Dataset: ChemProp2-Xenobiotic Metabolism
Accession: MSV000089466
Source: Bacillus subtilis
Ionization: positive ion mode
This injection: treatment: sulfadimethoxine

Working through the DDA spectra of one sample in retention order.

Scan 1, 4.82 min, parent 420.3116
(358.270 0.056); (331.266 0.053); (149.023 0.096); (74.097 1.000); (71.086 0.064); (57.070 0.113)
Ion formula C25H42NO4+; adduct and structure open.
Peak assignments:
  57.070 C4H9+
  71.086 C5H11+
  74.097 C4H12N+
  149.023 C8H5O3+

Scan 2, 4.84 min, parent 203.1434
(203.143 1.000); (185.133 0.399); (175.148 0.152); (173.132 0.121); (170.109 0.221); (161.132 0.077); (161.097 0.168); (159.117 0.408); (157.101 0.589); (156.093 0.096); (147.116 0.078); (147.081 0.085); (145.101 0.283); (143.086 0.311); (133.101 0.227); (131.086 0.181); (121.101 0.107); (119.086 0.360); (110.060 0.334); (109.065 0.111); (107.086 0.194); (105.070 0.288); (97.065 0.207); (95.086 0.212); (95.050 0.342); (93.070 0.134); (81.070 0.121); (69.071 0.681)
Ion formula C14H19O+; adduct and structure open.
Peak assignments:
  69.071 C5H9+
  81.070 C6H9+
  93.070 C7H9+
  95.050 C6H7O+
  95.086 C7H11+
  97.065 C6H9O+
  105.070 C8H9+ (C6H10O lost)
  107.086 C8H11+ (C6H8O lost)
  109.065 C7H9O+ (C7H10 lost)
  119.086 C9H11+ (C5H8O lost)
  121.101 C9H13+ (C5H6O lost)
  131.086 C10H11+ (C4H8O lost)
  133.101 C10H13+ (C4H6O lost)
  143.086 C11H11+ (C3H8O lost)
  145.101 C11H13+ (C3H6O lost)
  147.081 C10H11O+ (C4H8 lost)
  147.116 C11H15+ (C3H4O lost)
  156.093 C12H12+•
  157.101 C12H13+ (C2H6O lost)
  159.117 C12H15+ (C2H4O lost)
  161.097 C11H13O+ (C3H6 lost)
  161.132 C12H17+ (C2H2O lost)
  170.109 C13H14+•
  173.132 C13H17+ (CH2O lost)
  175.148 C13H19+ (CO lost)
  185.133 C14H17+ (H2O lost)
  203.143 C14H19O+ (precursor)

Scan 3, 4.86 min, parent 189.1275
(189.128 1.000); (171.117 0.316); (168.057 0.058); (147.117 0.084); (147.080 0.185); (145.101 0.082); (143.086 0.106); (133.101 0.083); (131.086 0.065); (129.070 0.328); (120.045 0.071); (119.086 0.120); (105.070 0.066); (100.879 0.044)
Ion formula C13H17O+; adduct and structure open.
Peak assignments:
  105.070 C8H9+ (C5H8O lost)
  119.086 C9H11+ (C4H6O lost)
  129.070 C10H9+ (C3H8O lost)
  131.086 C10H11+ (C3H6O lost)
  133.101 C10H13+ (C3H4O lost)
  143.086 C11H11+ (C2H6O lost)
  145.101 C11H13+ (C2H4O lost)
  147.080 C10H11O+ (C3H6 lost)
  147.117 C11H15+ (C2H2O lost)
  171.117 C13H15+ (H2O lost)
  189.128 C13H17O+ (precursor)

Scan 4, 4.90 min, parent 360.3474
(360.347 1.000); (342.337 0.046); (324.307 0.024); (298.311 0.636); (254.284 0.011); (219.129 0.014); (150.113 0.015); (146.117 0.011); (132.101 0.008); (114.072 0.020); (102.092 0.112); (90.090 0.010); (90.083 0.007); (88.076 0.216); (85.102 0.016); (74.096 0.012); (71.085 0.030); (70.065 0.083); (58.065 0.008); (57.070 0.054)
C21H46NO3+; most likely C21H45NO3 as [M+H]+. No structure assigned. Class: Organonitrogen compounds.
Peak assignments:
  57.070 C4H9+
  70.065 C4H8N+
  71.085 C5H11+
  88.076 C4H10NO+
  102.092 C5H12NO+
  298.311 C19H40NO+ (C2H6O2 lost)
  342.337 C21H44NO2+ (H2O lost)
  360.347 C21H46NO3+ (precursor)
Chance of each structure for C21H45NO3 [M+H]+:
  22% CCCCCCCCCCCCCCCN(CCO)CCOCCO (in silico)
  78% something else

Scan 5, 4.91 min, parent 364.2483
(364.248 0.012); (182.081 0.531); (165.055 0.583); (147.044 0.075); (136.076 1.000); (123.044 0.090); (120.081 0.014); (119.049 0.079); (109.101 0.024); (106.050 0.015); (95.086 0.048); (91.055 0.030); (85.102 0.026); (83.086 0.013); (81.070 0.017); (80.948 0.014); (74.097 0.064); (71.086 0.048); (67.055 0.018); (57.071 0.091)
C21H33NO4, seen as [M+H]+. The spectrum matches N-Dodecanoyl-L-Tyrosine, CCCCCCCCCCCC(=O)NC(Cc1ccc(O)cc1)C(=O)O (MSI level 2). Chain, branch and double-bond positions are not determined.
Peak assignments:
  57.071 C4H9+
  67.055 C5H7+
  71.086 C5H11+
  81.070 C6H9+
  83.086 C6H11+
  85.102 C6H13+
  91.055 C7H7+
  95.086 C7H11+
  109.101 C8H13+
  119.049 C8H7O+
  123.044 C7H7O2+
  136.076 C8H10NO+
  147.044 C9H7O2+
  165.055 C9H9O3+
  182.081 C9H12NO3+
  364.248 C21H34NO4+ (precursor)

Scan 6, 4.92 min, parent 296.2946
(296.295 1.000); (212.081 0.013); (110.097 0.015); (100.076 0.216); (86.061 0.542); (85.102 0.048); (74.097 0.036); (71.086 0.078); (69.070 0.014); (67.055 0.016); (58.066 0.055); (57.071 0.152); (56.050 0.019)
Ion formula C19H38NO+; adduct and structure open.
Peak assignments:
  57.071 C4H9+
  58.066 C3H8N+
  71.086 C5H11+
  74.097 C4H12N+
  85.102 C6H13+
  86.061 C4H8NO+
  100.076 C5H10NO+
  296.295 C19H38NO+ (precursor)
Chance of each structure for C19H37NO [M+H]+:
  7% 2-methyl-N-pentadecylprop-2-enamide, C=C(C)C(=O)NCCCCCCCCCCCCCCC
  3% 1-pentadecylpyrrolidin-2-one, CCCCCCCCCCCCCCCN1CCCC1=O
  90% something else

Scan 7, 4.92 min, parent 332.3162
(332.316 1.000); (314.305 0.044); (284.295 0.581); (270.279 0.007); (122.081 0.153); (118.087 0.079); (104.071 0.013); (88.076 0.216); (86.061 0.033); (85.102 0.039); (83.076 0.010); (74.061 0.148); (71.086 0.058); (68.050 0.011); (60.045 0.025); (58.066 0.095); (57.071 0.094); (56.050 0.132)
Ion formula C19H42NO3+; adduct and structure open. Class: Organonitrogen compounds.
Peak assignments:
  56.050 C3H6N+
  57.071 C4H9+
  58.066 C3H8N+
  60.045 C2H6NO+
  71.086 C5H11+
  74.061 C3H8NO+
  85.102 C6H13+
  86.061 C4H8NO+
  88.076 C4H10NO+
  118.087 C5H12NO2+
  122.081 C4H12NO3+
  284.295 C18H38NO+ (CH4O2 lost)
  314.305 C19H40NO2+ (H2O lost)
  332.316 C19H42NO3+ (precursor)
Chance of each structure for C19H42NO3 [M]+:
  14% CCCCCCCCCCCCCCC[N+](O)(CCO)CCO (in silico)
  86% something else

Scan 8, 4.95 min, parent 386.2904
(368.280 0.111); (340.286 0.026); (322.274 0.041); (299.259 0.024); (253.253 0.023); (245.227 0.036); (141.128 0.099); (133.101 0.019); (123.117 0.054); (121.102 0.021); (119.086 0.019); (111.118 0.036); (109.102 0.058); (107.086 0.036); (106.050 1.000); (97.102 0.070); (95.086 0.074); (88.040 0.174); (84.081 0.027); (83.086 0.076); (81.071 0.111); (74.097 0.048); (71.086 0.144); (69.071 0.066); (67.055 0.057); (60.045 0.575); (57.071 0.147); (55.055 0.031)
C21H40NO5+; most likely C21H39NO5 as [M+H]+. No structure assigned.
Peak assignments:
  57.071 C4H9+
  60.045 C2H6NO+
  67.055 C5H7+
  69.071 C5H9+
  71.086 C5H11+
  74.097 C4H12N+
  81.071 C6H9+
  83.086 C6H11+
  88.040 C3H6NO2+
  95.086 C7H11+
  97.102 C7H13+
  106.050 C3H8NO3+
  109.102 C8H13+
  123.117 C9H15+
  141.128 C9H17O+
  322.274 C20H36NO2+ (CH2O2 + H2O lost)
  368.280 C21H38NO4+ (H2O lost)

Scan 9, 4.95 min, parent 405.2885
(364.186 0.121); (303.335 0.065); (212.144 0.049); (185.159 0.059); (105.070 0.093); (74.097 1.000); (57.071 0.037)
Unassigned.

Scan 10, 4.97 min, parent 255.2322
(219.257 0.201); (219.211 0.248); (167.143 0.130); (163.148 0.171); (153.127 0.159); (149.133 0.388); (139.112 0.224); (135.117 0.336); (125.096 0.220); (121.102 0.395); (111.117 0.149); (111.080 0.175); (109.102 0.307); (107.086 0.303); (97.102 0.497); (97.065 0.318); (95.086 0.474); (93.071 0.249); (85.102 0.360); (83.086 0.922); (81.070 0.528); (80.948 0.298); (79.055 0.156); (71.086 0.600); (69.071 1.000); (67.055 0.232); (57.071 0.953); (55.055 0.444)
Ion formula C16H31O2+; adduct and structure open. Class: Fatty Acyls.
Peak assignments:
  55.055 C4H7+
  57.071 C4H9+
  67.055 C5H7+
  69.071 C5H9+
  71.086 C5H11+
  79.055 C6H7+
  81.070 C6H9+
  83.086 C6H11+
  85.102 C6H13+
  93.071 C7H9+
  95.086 C7H11+
  97.065 C6H9O+
  97.102 C7H13+
  107.086 C8H11+
  109.102 C8H13+
  111.080 C7H11O+
  111.117 C8H15+
  121.102 C9H13+
  125.096 C8H13O+
  135.117 C10H15+
  139.112 C9H15O+
  153.127 C10H17O+
  167.143 C11H19O+ (C5H12O lost)
  219.211 C16H27+ (2 H2O lost)

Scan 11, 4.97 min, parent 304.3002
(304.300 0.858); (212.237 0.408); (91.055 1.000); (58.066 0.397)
Benzododecinium, CCCCCCCCCCCC[N+](C)(C)Cc1ccccc1 or a close isomer (C21H38N, [M]+).
Peak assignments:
  58.066 C3H8N+
  91.055 C7H7+
  212.237 C14H30N+ (C7H8 lost)
  304.300 C21H38N+ (precursor)
Chance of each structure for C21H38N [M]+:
  97% Benzododecinium, CCCCCCCCCCCC[N+](C)(C)Cc1ccccc1
  3% something else

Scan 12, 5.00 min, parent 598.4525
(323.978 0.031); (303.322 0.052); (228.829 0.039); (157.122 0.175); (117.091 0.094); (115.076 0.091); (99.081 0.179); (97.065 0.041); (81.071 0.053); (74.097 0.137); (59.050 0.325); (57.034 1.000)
C30H64NO10+; most likely C30H60O10 as [M+NH4]+. No structure assigned. Class: Organooxygen compounds.
Peak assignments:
  57.034 C3H5O+
  59.050 C3H7O+
  81.071 C6H9+
  97.065 C6H9O+
  99.081 C6H11O+
  115.076 C6H11O2+
  117.091 C6H13O2+
  157.122 C9H17O2+
Chance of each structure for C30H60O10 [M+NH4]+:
  18% C=CCOCC(C)OCC(C)OCC(C)OCC(C)OCC(C)OCC(C)OCC(C)OCC(C)OCC(C)O (in silico)
  5% C=CCOC(C)COC(C)COC(C)COC(C)COC(C)COC(C)COC(C)COC(C)COC(C)CO (in silico)
  77% something else

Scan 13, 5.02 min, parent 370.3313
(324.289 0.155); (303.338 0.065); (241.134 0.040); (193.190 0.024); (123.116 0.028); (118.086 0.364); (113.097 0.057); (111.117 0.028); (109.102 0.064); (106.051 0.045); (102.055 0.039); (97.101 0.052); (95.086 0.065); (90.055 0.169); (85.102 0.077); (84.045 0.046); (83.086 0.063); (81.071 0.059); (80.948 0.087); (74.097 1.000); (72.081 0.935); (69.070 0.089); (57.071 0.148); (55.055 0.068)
C22H44NO3+; most likely C22H43NO3 as [M+H]+. No structure assigned. Class: Carboxylic acids and derivatives.
Peak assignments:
  55.055 C4H7+
  57.071 C4H9+
  69.070 C5H9+
  72.081 C4H10N+
  74.097 C4H12N+
  81.071 C6H9+
  83.086 C6H11+
  84.045 C4H6NO+
  85.102 C6H13+
  90.055 C3H8NO2+
  95.086 C7H11+
  97.101 C7H13+
  106.051 C3H8NO3+
  109.102 C8H13+
  113.097 C7H13O+
  118.086 C5H12NO2+

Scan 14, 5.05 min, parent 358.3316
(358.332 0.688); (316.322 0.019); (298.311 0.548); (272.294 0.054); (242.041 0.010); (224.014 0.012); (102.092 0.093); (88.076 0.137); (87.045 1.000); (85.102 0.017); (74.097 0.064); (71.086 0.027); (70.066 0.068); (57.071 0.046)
Ion formula probably C21H44NO3+.
Peak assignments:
  57.071 C4H9+
  70.066 C4H8N+
  74.097 C4H12N+
  87.045 C4H7O2+
  88.076 C4H10NO+
  102.092 C5H12NO+
  298.311 C19H40NO+ (C2H4O2 lost)
  358.332 C21H44NO3+ (precursor)
Chance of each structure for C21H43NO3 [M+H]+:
  10% CCCCCCCCCCCCCCCN(CCO)CCOC(C)=O (in silico)
  90% something else

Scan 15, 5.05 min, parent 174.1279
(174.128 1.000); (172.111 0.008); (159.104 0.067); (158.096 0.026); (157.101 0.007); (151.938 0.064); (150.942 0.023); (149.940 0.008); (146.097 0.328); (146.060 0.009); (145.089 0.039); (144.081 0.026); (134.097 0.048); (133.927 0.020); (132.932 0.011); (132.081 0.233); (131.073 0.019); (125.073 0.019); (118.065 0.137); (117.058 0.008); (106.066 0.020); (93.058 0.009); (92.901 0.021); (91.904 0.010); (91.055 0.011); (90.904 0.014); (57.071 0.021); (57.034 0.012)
Ion formula C12H16N+; adduct and structure open.
Peak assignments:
  57.071 C4H9+
  106.066 C7H8N+ (C5H8 lost)
  118.065 C8H8N+ (C4H8 lost)
  132.081 C9H10N+ (C3H6 lost)
  134.097 C9H12N+ (C3H4 lost)
  144.081 C10H10N+ (C2H6 lost)
  145.089 C10H11N+•
  146.097 C10H12N+ (C2H4 lost)
  158.096 C11H12N+ (CH4 lost)
  159.104 C11H13N+•
  174.128 C12H16N+ (precursor)

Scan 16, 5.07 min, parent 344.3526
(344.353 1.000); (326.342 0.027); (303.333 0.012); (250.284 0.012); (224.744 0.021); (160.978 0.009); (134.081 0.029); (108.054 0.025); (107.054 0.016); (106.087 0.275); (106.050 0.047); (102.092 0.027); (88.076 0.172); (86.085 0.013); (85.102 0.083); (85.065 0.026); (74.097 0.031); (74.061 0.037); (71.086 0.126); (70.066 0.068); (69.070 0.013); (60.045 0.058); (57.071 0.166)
Ion formula C21H46NO2+; adduct and structure open.
Peak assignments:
  57.071 C4H9+
  69.070 C5H9+
  71.086 C5H11+
  85.065 C5H9O+
  85.102 C6H13+
  326.342 C21H44NO+ (H2O lost)
  344.353 C21H46NO2+ (precursor)

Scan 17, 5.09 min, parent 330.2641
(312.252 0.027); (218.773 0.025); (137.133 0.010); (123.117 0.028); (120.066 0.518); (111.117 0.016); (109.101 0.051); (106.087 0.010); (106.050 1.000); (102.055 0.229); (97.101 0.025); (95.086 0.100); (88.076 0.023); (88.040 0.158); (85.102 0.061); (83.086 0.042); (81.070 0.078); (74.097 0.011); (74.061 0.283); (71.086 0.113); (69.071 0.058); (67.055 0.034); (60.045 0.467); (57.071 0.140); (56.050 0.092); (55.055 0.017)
C18H36NO4+; most likely C18H35NO4 as [M+H]+. No structure assigned. Class: Carboxylic acids and derivatives.
Peak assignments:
  56.050 C3H6N+
  57.071 C4H9+
  60.045 C2H6NO+
  69.071 C5H9+
  71.086 C5H11+
  74.061 C3H8NO+
  81.070 C6H9+
  83.086 C6H11+
  85.102 C6H13+
  88.040 C3H6NO2+
  95.086 C7H11+
  102.055 C4H8NO2+
  106.050 C3H8NO3+
  109.101 C8H13+
  120.066 C4H10NO3+

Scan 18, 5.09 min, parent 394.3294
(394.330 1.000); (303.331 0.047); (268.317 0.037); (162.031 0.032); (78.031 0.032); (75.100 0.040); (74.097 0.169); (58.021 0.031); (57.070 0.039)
Ion formula C22H45NNaO3+; adduct and structure open. This ion alone may not settle the call.
Peak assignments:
  57.070 C4H9+
  74.097 C4H12N+
  78.031 C3H5NNa+
  394.330 C22H45NNaO3+ (precursor)

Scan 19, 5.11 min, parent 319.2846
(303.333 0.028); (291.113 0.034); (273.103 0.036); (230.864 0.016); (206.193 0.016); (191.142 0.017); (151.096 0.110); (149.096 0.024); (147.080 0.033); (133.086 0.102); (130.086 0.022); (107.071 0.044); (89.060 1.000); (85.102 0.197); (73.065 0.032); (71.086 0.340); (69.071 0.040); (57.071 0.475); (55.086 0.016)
Putatively Triethylene Glycol Monododecyl Ether (C18H38O4, [M+H]+): CCCCCCCCCCCCOCCOCCOCCO The spectrum does not place double bonds or branches.
Peak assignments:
  57.071 C4H9+
  71.086 C5H11+
  73.065 C4H9O+
  85.102 C6H13+
  107.071 C4H11O3+
  151.096 C6H15O4+

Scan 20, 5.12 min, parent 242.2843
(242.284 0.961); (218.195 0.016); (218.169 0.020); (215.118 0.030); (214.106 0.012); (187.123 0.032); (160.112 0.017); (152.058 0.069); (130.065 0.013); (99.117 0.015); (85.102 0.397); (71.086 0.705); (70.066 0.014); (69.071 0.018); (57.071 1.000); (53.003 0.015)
Ion formula C16H36N+; adduct and structure open.
Peak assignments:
  57.071 C4H9+
  71.086 C5H11+
  85.102 C6H13+
  242.284 C16H36N+ (precursor)

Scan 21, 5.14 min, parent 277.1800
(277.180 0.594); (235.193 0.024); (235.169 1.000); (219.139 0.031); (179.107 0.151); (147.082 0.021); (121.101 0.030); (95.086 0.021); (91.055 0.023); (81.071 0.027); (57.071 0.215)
Ion formula C17H25O3+; adduct and structure open. Possibly formed in the source.
Peak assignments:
  57.071 C4H9+
  179.107 C11H15O2+ (C6H10O lost)
  235.169 C15H23O2+ (C2H2O lost)
  277.180 C17H25O3+ (precursor)

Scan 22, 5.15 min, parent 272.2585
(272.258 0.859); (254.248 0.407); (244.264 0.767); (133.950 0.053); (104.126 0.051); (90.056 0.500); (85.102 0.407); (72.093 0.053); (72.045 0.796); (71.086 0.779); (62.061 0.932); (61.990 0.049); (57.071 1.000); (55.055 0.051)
NAE 14:0, C16H33NO2, [M+H]+; N-acylethanolamine by its class-specific fragments.
Peak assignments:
  55.055 C4H7+
  57.071 C4H9+
  62.061 C2H8NO+
  71.086 C5H11+
  72.045 C3H6NO+
  85.102 C6H13+
  90.056 C3H8NO2+
  244.264 C15H34NO+ (CO lost)
  254.248 C16H32NO+ (H2O lost)
  272.258 C16H34NO2+ (precursor)
